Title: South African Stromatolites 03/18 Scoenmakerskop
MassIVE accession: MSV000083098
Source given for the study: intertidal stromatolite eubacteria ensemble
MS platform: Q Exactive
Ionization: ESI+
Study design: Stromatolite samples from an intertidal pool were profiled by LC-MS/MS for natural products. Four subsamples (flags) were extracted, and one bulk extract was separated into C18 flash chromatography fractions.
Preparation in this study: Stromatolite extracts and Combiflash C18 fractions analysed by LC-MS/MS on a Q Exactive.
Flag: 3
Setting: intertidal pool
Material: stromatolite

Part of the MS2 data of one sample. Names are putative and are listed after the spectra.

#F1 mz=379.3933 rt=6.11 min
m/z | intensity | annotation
79.0544 | 4 | 
81.0702 | 100 | C6H9+
83.0858 | 76 | C6H11+
85.0650 | 15 | C5H9O+
85.1014 | 14 | C6H13+
93.0698 | 5 | C7H9+
95.0856 | 98 | C7H11+
97.1013 | 92 | C7H13+
107.0854 | 6 | C8H11+
109.1013 | 64 | C8H13+
111.1169 | 43 | C8H15+
123.1171 | 34 | C9H15+
125.1324 | 19 | C9H17+
137.1330 | 14 | C10H17+
151.1488 | 5 | C11H19+
246.8032 | 4 | 
379.3933 | 61 | precursor
#F2 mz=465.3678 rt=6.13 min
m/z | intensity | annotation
81.0700 | 15 | C6H9+
83.0858 | 35 | C6H11+
84.8734 | 6 | 
85.9979 | 5 | 
86.0967 | 40 | C5H12N+
93.0699 | 7 | C7H9+
95.0856 | 20 | C7H11+
97.1016 | 5 | C7H13+
100.1122 | 100 | C6H14N+
109.1012 | 21 | C8H13+
111.0688 | 5 | 
137.1326 | 63 | C10H17+
169.1594 | 9 | C11H21O+
193.1586 | 7 | C13H21O+
260.9236 | 6 | 
285.1683 | 6 | 
310.2742 | 47 | C19H36NO2+ loss of C8H13NO2
316.2355 | 6 | 
338.2692 | 16 | C20H36NO3+ loss of C7H13NO
357.1552 | 6 | 
381.4237 | 6 | 
465.3741 | 30 | precursor
#F3 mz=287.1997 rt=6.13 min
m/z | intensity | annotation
91.9042 | 7 | 
95.0855 | 9 | C7H11+ loss of C12H16O2
104.9645 | 5 | 
107.0858 | 8 | C8H11+ loss of C11H16O2
111.0431 | 4 | 
121.1014 | 5 | C9H13+ loss of C10H14O2
123.0808 | 13 | C8H11O+ loss of C11H16O
135.0804 | 6 | C9H11O+ loss of C10H16O
135.1169 | 8 | C10H15+ loss of C9H12O2
157.1016 | 7 | C12H13+ loss of C7H14O2
163.1124 | 12 | C11H15O+ loss of C8H12O
181.1224 | 15 | C11H17O2+ loss of C8H10
191.1434 | 39 | C13H19O+ loss of C6H8O
250.2576 | 5 | 
287.2011 | 100 | precursor
#F4 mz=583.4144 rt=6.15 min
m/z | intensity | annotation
81.0699 | 26 | C6H9+
91.0544 | 18 | C7H7+
93.0700 | 46 | C7H9+
95.0856 | 32 | C7H11+
105.0696 | 38 | C8H9+
107.0857 | 52 | C8H11+
109.1013 | 29 | C8H13+
119.0856 | 76 | C9H11+
121.1012 | 100 | C9H13+
131.0855 | 36 | C10H11+
133.1013 | 52 | C10H13+
135.1169 | 33 | C10H15+
143.0858 | 22 | C11H11+
145.1013 | 54 | C11H13+
147.1170 | 16 | C11H15+
157.1016 | 44 | C12H13+
159.1171 | 31 | C12H15+
169.1016 | 20 | C13H13+
171.1171 | 23 | C13H15+
173.1326 | 20 | C13H17+
183.1169 | 22 | C14H15+
185.1322 | 17 | C14H17+
195.1170 | 16 | C15H15+
197.1326 | 15 | C15H17+
209.1324 | 21 | C16H17+
211.1481 | 15 | C16H19+
491.3534 | 26 | C33H47O3+ loss of C7H8
583.4153 | 18 | precursor
#F5 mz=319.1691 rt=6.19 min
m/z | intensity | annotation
91.0543 | 25 | C7H7+
95.0858 | 3 | 
97.1012 | 5 | C7H13+
105.0336 | 10 | C7H5O+
105.0698 | 18 | C8H9+
116.1049 | 3 | 
123.0443 | 6 | C7H7O2+ loss of C15H16
129.0701 | 8 | C10H9+ loss of C12H14O2
135.0804 | 8 | C9H11O+ loss of C13H12O
137.0599 | 4 | 
141.0550 | 5 | 
143.0855 | 8 | C11H11+ loss of C11H12O2
155.0856 | 4 | 
157.0652 | 13 | C11H9O+ loss of C11H14O
157.1012 | 6 | C12H13+ loss of C10H10O2
169.1015 | 4 | 
171.0810 | 4 | C12H11O+ loss of C10H12O
185.0598 | 18 | C12H9O2+ loss of C10H14
185.1328 | 8 | C14H17+ loss of C8H6O2
192.9390 | 3 | 
195.1165 | 18 | C15H15+ loss of C7H8O2
199.0760 | 4 | C13H11O2+ loss of C9H12
199.1115 | 8 | C14H15O+ loss of C8H8O
213.1276 | 19 | C15H17O+ loss of C7H6O
223.1113 | 6 | C16H15O+ loss of C6H8O
241.1224 | 100 | C16H17O2+ loss of C6H6
286.9531 | 3 | 
319.1692 | 89 | precursor
#F6 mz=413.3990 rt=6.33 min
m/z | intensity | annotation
81.0701 | 63 | C6H9+
83.0857 | 60 | C6H11+
85.1012 | 5 | C6H13+
91.9052 | 5 | 
93.0699 | 8 | C7H9+
95.0856 | 100 | C7H11+
97.1013 | 67 | C7H13+
107.0857 | 10 | C8H11+
109.1013 | 69 | C8H13+
111.1168 | 34 | C8H15+
121.1017 | 10 | C9H13+
123.1169 | 30 | C9H15+
125.1326 | 14 | C9H17+
126.0253 | 4 | 
135.1170 | 18 | C10H15+
137.1326 | 15 | C10H17+
149.1319 | 10 | C11H17+
151.1484 | 7 | C11H19+
163.1485 | 6 | C12H19+
165.1637 | 6 | C12H21+
331.3433 | 4 | 
359.3674 | 20 | C26H47+ loss of 3 H2O
377.3770 | 9 | C26H49O+ loss of 2 H2O
395.3899 | 6 | C26H51O2+ loss of H2O
#F7 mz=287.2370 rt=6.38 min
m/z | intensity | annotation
81.0700 | 11 | C6H9+
82.9450 | 9 | 
91.9046 | 7 | 
93.0699 | 11 | C7H9+ loss of C13H22O
95.0857 | 15 | C7H11+ loss of C13H20O
105.0701 | 31 | C8H9+ loss of C12H22O
107.0856 | 22 | C8H11+ loss of C12H20O
109.1012 | 39 | C8H13+ loss of C12H18O
119.0856 | 67 | C9H11+ loss of C11H20O
121.1016 | 10 | C9H13+ loss of C11H18O
123.0807 | 14 | C8H11O+ loss of C12H20
123.1165 | 8 | C9H15+ loss of C11H16O
131.0862 | 7 | C10H11+ loss of C10H20O
133.1010 | 13 | C10H13+ loss of C10H18O
135.0805 | 41 | C9H11O+ loss of C11H20
135.1159 | 7 | 
147.1169 | 30 | C11H15+ loss of C9H16O
157.1013 | 7 | C12H13+ loss of C8H18O
161.1329 | 13 | C12H17+ loss of C8H14O
163.1124 | 7 | C11H15O+ loss of C9H16
171.1173 | 8 | C13H15+ loss of C7H16O
173.1333 | 10 | C13H17+ loss of C7H14O
203.1796 | 100 | C15H23+ loss of C5H8O
213.1642 | 10 | C16H21+ loss of C4H10O
231.1738 | 7 | C16H23O+ loss of C4H8
240.9097 | 12 | 
269.2259 | 29 | C20H29+ loss of H2O
287.2367 | 35 | precursor
#F8 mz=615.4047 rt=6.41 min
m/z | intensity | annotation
81.0701 | 34 | C6H9+
93.0700 | 52 | C7H9+
95.0856 | 30 | C7H11+
105.0698 | 46 | C8H9+
107.0856 | 80 | C8H11+
109.1012 | 34 | C8H13+
119.0856 | 100 | C9H11+
121.1012 | 50 | C9H13+
131.0855 | 41 | C10H11+
133.1011 | 67 | C10H13+
135.0804 | 23 | C9H11O+
135.1169 | 32 | C10H15+
143.0855 | 31 | C11H11+
145.1013 | 71 | C11H13+
147.1169 | 87 | C11H15+
153.0912 | 25 | C9H13O2+
157.1013 | 70 | C12H13+
159.1169 | 63 | C12H15+
161.1325 | 22 | C12H17+
169.1011 | 27 | C13H13+
171.1167 | 60 | C13H15+
173.1326 | 47 | C13H17+
183.1167 | 28 | C14H15+
185.1326 | 34 | C14H17+
195.1167 | 25 | C15H15+
197.1325 | 44 | C15H17+
209.1330 | 30 | C16H17+
211.1482 | 23 | C16H19+
#F9 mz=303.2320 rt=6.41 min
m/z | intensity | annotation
81.0701 | 13 | C6H9+
90.9766 | 5 | 
93.0696 | 3 | 
95.0856 | 14 | C7H11+
105.0699 | 5 | C8H9+ loss of C12H22O2
107.0493 | 6 | C7H7O+ loss of C13H24O
107.0854 | 3 | 
109.0647 | 6 | C7H9O+ loss of C13H22O
109.1014 | 6 | C8H13+ loss of C12H18O2
121.1011 | 3 | 
133.0648 | 20 | C9H9O+ loss of C11H22O
133.1013 | 3 | 
135.0804 | 8 | C9H11O+ loss of C11H20O
135.1169 | 3 | 
137.1323 | 8 | C10H17+ loss of C10H14O2
147.0806 | 29 | C10H11O+ loss of C10H20O
149.0962 | 6 | C10H13O+ loss of C10H18O
151.0755 | 100 | C9H11O2+ loss of C11H20
159.1168 | 4 | 
161.0963 | 26 | C11H13O+ loss of C9H18O
161.1326 | 3 | 
175.1120 | 6 | C12H15O+ loss of C8H16O
177.0914 | 6 | C11H13O2+ loss of C9H18
203.1430 | 4 | C14H19O+ loss of C6H12O
257.2269 | 5 | C19H29+ loss of CH2O2
267.2108 | 9 | C20H27+ loss of 2 H2O
285.2216 | 17 | C20H29O+ loss of H2O
303.2318 | 42 | precursor
#F10 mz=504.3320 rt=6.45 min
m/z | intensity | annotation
79.0545 | 24 | C6H7+
81.0700 | 33 | C6H9+
85.0285 | 100 | C4H5O2+
87.0442 | 21 | C4H7O2+
91.0543 | 40 | C7H7+
93.0699 | 31 | C7H9+
95.0855 | 23 | C7H11+
105.0700 | 28 | C8H9+
107.0856 | 29 | C8H11+
117.0698 | 25 | C9H9+
119.0855 | 40 | C9H11+
121.1011 | 31 | C9H13+
129.0697 | 20 | C10H9+
131.0857 | 46 | C10H11+
133.1010 | 27 | C10H13+
141.0545 | 23 | C7H9O3+
145.1011 | 31 | C11H13+
147.1171 | 21 | C11H15+
157.1011 | 26 | C12H13+
161.1324 | 22 | C12H17+
169.1013 | 21 | C13H13+
171.1169 | 40 | C13H15+
183.1170 | 24 | C14H15+
185.1317 | 20 | 
211.1483 | 21 | C16H19+
227.1793 | 22 | C17H23+
293.2274 | 23 | C22H29+
311.2363 | 24 | C22H31O+ loss of C7H15NO5
#F11 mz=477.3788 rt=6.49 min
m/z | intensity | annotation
75.0443 | 34 | C3H7O2+
85.1013 | 27 | C6H13+
87.0440 | 13 | C4H7O2+
91.9049 | 4 | 
93.0548 | 9 | C3H9O3+
97.0284 | 100 | C5H5O2+
99.0439 | 7 | C5H7O2+
101.0598 | 8 | C5H9O2+
103.0392 | 6 | C4H7O3+
113.0604 | 3 | 
115.0388 | 29 | C5H7O3+
129.0545 | 5 | C6H9O3+
133.0496 | 7 | C5H9O4+
145.0496 | 12 | C6H9O4+
153.0544 | 38 | C8H9O3+
171.0655 | 13 | C8H11O4+
189.0755 | 7 | C8H13O5+
191.0912 | 19 | C8H15O5+
207.0852 | 7 | 
225.0964 | 6 | C8H17O7+
322.8434 | 4 | 
411.9613 | 5 | 
#F12 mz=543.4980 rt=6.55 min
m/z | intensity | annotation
79.0545 | 10 | C6H7+
81.0700 | 85 | C6H9+
83.0856 | 36 | C6H11+
93.0699 | 22 | C7H9+
95.0855 | 100 | C7H11+
97.1009 | 38 | C7H13+
105.0700 | 15 | C8H9+
107.0856 | 16 | C8H11+
109.1012 | 59 | C8H13+
111.1168 | 21 | C8H15+
121.1012 | 45 | C9H13+
123.1168 | 43 | C9H15+
125.1326 | 8 | C9H17+
131.0857 | 8 | C10H11+
135.1168 | 38 | C10H15+
137.1329 | 19 | C10H17+
145.1006 | 7 | C11H13+
147.9852 | 7 | 
149.1325 | 17 | C11H17+
151.1484 | 9 | C11H19+
161.1326 | 7 | C12H17+
179.1790 | 6 | C13H23+
189.1626 | 6 | 
285.2589 | 8 | C21H33+
389.3683 | 6 | 
453.4466 | 35 | C33H57+ loss of H10O5
471.4570 | 53 | C33H59O+ loss of H8O4
489.4680 | 16 | C33H61O2+ loss of 3 H2O
#F13 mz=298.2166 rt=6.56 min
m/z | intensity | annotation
130.0653 | 4 | C9H8N+ loss of C11H20O
132.0806 | 6 | C9H10N+ loss of C11H18O
144.0809 | 65 | C10H10N+ loss of C10H18O
160.0760 | 7 | C10H10NO+ loss of C10H18
162.0915 | 98 | C10H12NO+ loss of C10H16
174.0913 | 66 | C11H12NO+ loss of C9H16
198.1279 | 15 | C14H16N+ loss of C6H12O
212.1440 | 16 | C15H18N+ loss of C5H10O
224.1450 | 5 | 
228.1387 | 8 | C15H18NO+ loss of C5H10
229.1467 | 13 | C15H19NO+•
230.1538 | 100 | C15H20NO+ loss of C5H8
242.1537 | 26 | C16H20NO+ loss of C4H8
257.2681 | 7 | 
298.2167 | 62 | precursor
#F14 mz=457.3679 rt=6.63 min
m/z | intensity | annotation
81.0700 | 11 | C6H9+
95.0855 | 41 | C7H11+
107.0854 | 18 | C8H11+
109.1012 | 18 | C8H13+
119.0857 | 13 | C9H11+
121.1011 | 25 | C9H13+
123.1167 | 8 | C9H15+
133.1012 | 10 | C10H13+
135.1168 | 19 | C10H15+
147.1168 | 9 | C11H15+
149.1325 | 17 | C11H17+
161.1327 | 10 | C12H17+
163.1481 | 49 | C12H19+
175.1481 | 12 | C13H19+
177.1637 | 16 | C13H21+
187.1481 | 7 | C14H19+
189.1636 | 29 | C14H21+
191.1793 | 48 | C14H23+
201.1633 | 8 | C15H21+
203.1795 | 55 | C15H23+
205.1951 | 13 | C15H25+
207.1748 | 7 | C14H23O+
217.1949 | 11 | C16H25+
231.2107 | 16 | C17H27+
297.2576 | 13 | C22H33+ loss of C8H16O3
393.3522 | 13 | C29H45+ loss of CH2O2 + H2O
411.3623 | 100 | C29H47O+ loss of CH2O2
439.3577 | 11 | C30H47O2+ loss of H2O
#F15 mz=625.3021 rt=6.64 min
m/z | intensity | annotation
91.9035 | 3 | 
142.0875 | 2 | 
237.1979 | 2 | 
465.2285 | 9 | 
479.2437 | 19 | 
480.2514 | 3 | 
493.2591 | 5 | 
533.2578 | 2 | C33H33N4O3+ loss of C3H8O3
537.2485 | 5 | C32H33N4O4+ loss of C4H8O2
551.2644 | 6 | C33H35N4O4+ loss of C3H6O2
552.2736 | 25 | C35H38NO5+ loss of CH3N3O
565.2809 | 27 | C34H37N4O4+ loss of C2H4O2
607.4183 | 3 | 
625.3032 | 100 | precursor
#F16 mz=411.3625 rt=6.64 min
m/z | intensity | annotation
81.0699 | 27 | C6H9+
93.0700 | 19 | C7H9+
95.0855 | 86 | C7H11+
105.0700 | 9 | C8H9+
107.0856 | 43 | C8H11+
109.1012 | 40 | C8H13+
119.0854 | 21 | C9H11+
121.1013 | 42 | C9H13+
123.1170 | 17 | C9H15+
133.1014 | 17 | C10H13+
135.1168 | 29 | C10H15+
145.1010 | 11 | C11H13+
147.1170 | 22 | C11H15+
149.1326 | 38 | C11H17+
161.1325 | 28 | C12H17+
163.1482 | 100 | C12H19+
175.1484 | 32 | C13H19+
177.1642 | 28 | C13H21+
187.1482 | 18 | C14H19+
189.1638 | 41 | C14H21+
191.1795 | 27 | C14H23+
201.1640 | 13 | C15H21+
203.1796 | 53 | C15H23+
207.1743 | 15 | C14H23O+
231.2116 | 23 | C17H27+ loss of C12H20O
297.2582 | 16 | 
393.3507 | 14 | C29H45+ loss of H2O
411.3618 | 70 | precursor
#F17 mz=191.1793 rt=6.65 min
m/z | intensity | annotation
77.0976 | 1 | 
79.0545 | 2 | C6H7+ loss of C8H16
81.0700 | 5 | C6H9+ loss of C8H14
83.0856 | 5 | C6H11+ loss of C8H12
91.9045 | 2 | 
93.0699 | 8 | C7H9+ loss of C7H14
95.0856 | 36 | C7H11+ loss of C7H12
97.1011 | 4 | C7H13+ loss of C7H10
107.0856 | 15 | C8H11+ loss of C6H12
109.1011 | 15 | C8H13+ loss of C6H10
111.1170 | 1 | 
119.0853 | 1 | 
121.1012 | 36 | C9H13+ loss of C5H10
123.1168 | 2 | C9H15+ loss of C5H8
135.1168 | 29 | C10H15+ loss of C4H8
136.8794 | 1 | 
149.1325 | 8 | C11H17+ loss of C3H6
163.1480 | 1 | 
191.1794 | 100 | precursor
#F18 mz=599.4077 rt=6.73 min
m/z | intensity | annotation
81.0700 | 41 | 
93.0696 | 71 | C7H9+
95.0492 | 53 | 
95.0854 | 47 | C7H11+
105.0699 | 63 | C8H9+
107.0856 | 76 | C8H11+
109.1012 | 58 | C8H13+
119.0855 | 94 | C9H11+
121.1012 | 76 | C9H13+
131.0855 | 43 | C10H11+
133.0656 | 67 | C9H9O+
133.1012 | 96 | C10H13+
135.1169 | 47 | C10H15+
143.0856 | 49 | C11H11+
145.1012 | 64 | C11H13+
147.0808 | 39 | C10H11O+
157.1011 | 100 | C12H13+
159.1165 | 34 | C12H15+
161.0964 | 59 | C11H13O+
169.1013 | 38 | C13H13+
171.1167 | 61 | C13H15+
173.1324 | 38 | C13H17+
183.1165 | 47 | C14H15+
203.1428 | 65 | C14H19O+
207.1168 | 34 | C16H15+
209.1328 | 41 | C16H17+
221.1320 | 41 | C17H17+
347.2373 | 44 | 
#F19 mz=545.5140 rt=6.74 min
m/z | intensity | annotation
79.0545 | 8 | C6H7+
81.0701 | 83 | C6H9+
83.0857 | 39 | C6H11+
85.1013 | 5 | C6H13+
93.0699 | 9 | C7H9+
95.0856 | 100 | C7H11+
97.1012 | 48 | C7H13+
105.0699 | 4 | 
107.0856 | 9 | C8H11+
109.1012 | 63 | C8H13+
111.1169 | 23 | C8H15+
121.1012 | 26 | C9H13+
123.1168 | 36 | C9H15+
125.1326 | 9 | C9H17+
135.1168 | 22 | C10H15+
137.1326 | 16 | C10H17+
149.1325 | 11 | C11H17+
151.1484 | 10 | C11H19+
163.1481 | 6 | C12H19+
165.1638 | 5 | C12H21+
177.1639 | 4 | 
179.1796 | 3 | 
193.1949 | 4 | 
207.2113 | 3 | 
455.4610 | 16 | C33H59+ loss of H10O5
473.4717 | 26 | C33H61O+ loss of H8O4
491.4830 | 15 | C33H63O2+ loss of 3 H2O
509.4923 | 6 | C33H65O3+ loss of 2 H2O
#F20 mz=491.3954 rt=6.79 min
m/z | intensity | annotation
75.0444 | 29 | C3H7O2+
79.0598 | 5 | 
83.0858 | 10 | C6H11+
85.1014 | 39 | C6H13+
87.0440 | 21 | C4H7O2+
89.0233 | 9 | C3H5O3+
93.0548 | 7 | C3H9O3+
97.0285 | 100 | C5H5O2+
99.1169 | 7 | C7H15+
101.0597 | 6 | C5H9O2+
103.0392 | 9 | C4H7O3+
111.1167 | 8 | C8H15+
115.0389 | 31 | C5H7O3+
153.0545 | 34 | C8H9O3+
155.0706 | 12 | C8H11O3+
171.0645 | 14 | C8H11O4+
191.0914 | 14 | C8H15O5+
225.0978 | 8 | C8H17O7+
262.8972 | 7 | 

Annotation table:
F1 (379.3933): Ion formula C26H51O+; adduct and structure open.
F2 (465.3678): Ion formula C27H49N2O4+; adduct and structure open.
F3 (287.1997): Ion formula C19H27O2+; adduct and structure open.
F4 (583.4144): Ion formula C40H55O3+; adduct and structure open. This ion alone may not settle the call.
F5 (319.1691): C22H23O2+; most likely C22H22O2 as [M+H]+. No structure assigned.
Candidates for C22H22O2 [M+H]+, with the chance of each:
- Deoxyenhygrolide B, CC(C)CC1=C(Cc2ccccc2)C(=O)OC1=Cc1ccccc1, p=0.22
- other, p=0.78
F6 (413.3990): C26H53O3+; most likely C26H52O3 as [M+H]+. No structure assigned.
F7 (287.2370): Ion formula C20H31O+; adduct and structure open.
F8 (615.4047): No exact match. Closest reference: Astaxanthin, CC(C=CC=C(C)C=CC1C(C)C(=O)C(=O)CC1(C)C)=CC=CC=C(C)C=CC=C(C)C=CC1C(C)C(=O)C(=O)CC1(C)C ([M+H]+ 597.3938), shifted by +18.0106 (+H2O). Ion formula C40H55O5+. Likely change: water added: a hydrated form, or a less dehydrated ion of the same compound. Treat the relationship as a lead only.
F9 (303.2320): Ion formula C20H31O2+; adduct and structure open.
F10 (504.3320): Ion formula C29H46NO6+; adduct and structure open.
F11 (477.3788): C26H53O7+; most likely C26H52O7 as [M+H]+. No structure assigned. Class: Glycerolipids.
Candidates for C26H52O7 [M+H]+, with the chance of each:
- CCCCCCCCCCCCCCCCCCOCC(O)COC1C(O)C(O)C(O)C1O (in silico), p=0.13
- CCCCCCCCCCCCCCCCCCOCC(CO)OC1OCC(O)C(O)C1O, p=0.04
- 2-(2-hydroxy-3-octadecoxypropoxy)oxane-3,4,5-triol, CCCCCCCCCCCCCCCCCCOCC(O)COC1OCC(O)C(O)C1O, p=0.03
- CC(C)CCCCCCCCCCCCCCCOCC(O)COC1C(O)C(O)C(O)C1O (in silico), p=0.03
- other, p=0.77
F12 (543.4980): C33H67O5+; most likely C33H66O5 as [M+H]+. No structure assigned.
Candidates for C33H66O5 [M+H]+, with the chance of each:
- 2-[2,2,3,3-tetrakis(2-hydroxyethyl)cyclotricosyl]ethanol, OCCC1CCCCCCCCCCCCCCCCCCCCC(CCO)(CCO)C1(CCO)CCO, p=0.13
- cyclotritriacontane-1,1,2,2,3-pentol, OC1CCCCCCCCCCCCCCCCCCCCCCCCCCCCCCC(O)(O)C1(O)O, p=0.10
- [2,2,3,3-tetrakis(hydroxymethyl)cyclooctacosyl]methanol, OCC1CCCCCCCCCCCCCCCCCCCCCCCCCC(CO)(CO)C1(CO)CO, p=0.07
- other, p=0.70
F13 (298.2166): C20H28NO+; most likely C20H27NO as [M+H]+. No structure assigned.
F14 (457.3679): C30H49O3+; most likely C30H48O3 as [M+H]+. No structure assigned. Class: Prenol lipids.
Candidates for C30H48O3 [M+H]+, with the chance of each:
- Oleanolic acid, CC1(C)CCC2(C(=O)O)CCC3(C)C(=CCC4C5(C)CCC(O)C(C)(C)C5CCC43C)C2C1, p=0.30
- Ursolic acid, CC1CCC2(C(=O)O)CCC3(C)C(=CCC4C5(C)CCC(O)C(C)(C)C5CCC43C)C2C1C, p=0.15
- CC(C)=C1CCC2(C(=O)O)CCC3(C)C(CCC4C5(C)CCC(O)C(C)(C)C5CCC43C)C12, p=0.08
- 28-oxoallobetulin, CC1(C)CCC23CCC4(C)C(CCC5C6(C)CCC(O)C(C)(C)C6CCC54C)C2C1OC3=O, p=0.04
- Maprounic acid, CC1(C)CCC2(C(=O)O)CC=C3C(C)(CCC4C3(C)CCC3C(C)(C)C(O)CCC43C)C2C1, p=0.03
- other, p=0.40
F15 (625.3021): C36H41N4O6+; most likely C36H40N4O6 as [M+H]+. No structure assigned.
Candidates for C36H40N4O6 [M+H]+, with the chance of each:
- COC(=O)CCC1=C(C)c2cc3[nH]c(cc3C)cc3[nH]c(cc4nc(cc1n2)C(CCC(=O)OC)=C4C)c(CCC(=O)OC)c3C, p=0.08
- COC(=O)CCC1=C(C)c2cc3[nH]c(cc4[nH]c(cc5nc(cc1n2)C(CCC(=O)OC)=C5C)c(=C(C)O)c4C)c(=C(C)O)c3C, p=0.03
- other, p=0.89
F16 (411.3625): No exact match. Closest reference: Katonic acid methyl ester, COC(=O)C1(C)CCC2(C)CCC3(C)C(=CCC4C5(C)CCC(O)C(C)(C)C5CCC43C)C2C1 ([M+H-H2O]+ 453.3727), shifted by -42.0106 (-C2H2O). That gives C29H47O+. Treat the relationship as a lead only. Possibly an in-source product of F14.
F17 (191.1793): Ion formula C14H23+; adduct and structure open. May be an in-source fragment of F14.
F18 (599.4077): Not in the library, but it fragments like Antheraxanthin (CC(C=CC=C(C)C=CC1=C(C)CC(O)CC1(C)C)=CC=CC=C(C)C=CC=C(C)C=CC12OC1(C)CC(O)CC2(C)C) offset by +13.9793 = +O -H2. Ion C40H55O4+, neutral C40H54O4. The formula is firmer than the structure.
F19 (545.5140): C33H69O5+; most likely C33H68O5 as [M+H]+. No structure assigned.
F20 (491.3954): Ion formula C27H55O7+; adduct and structure open.
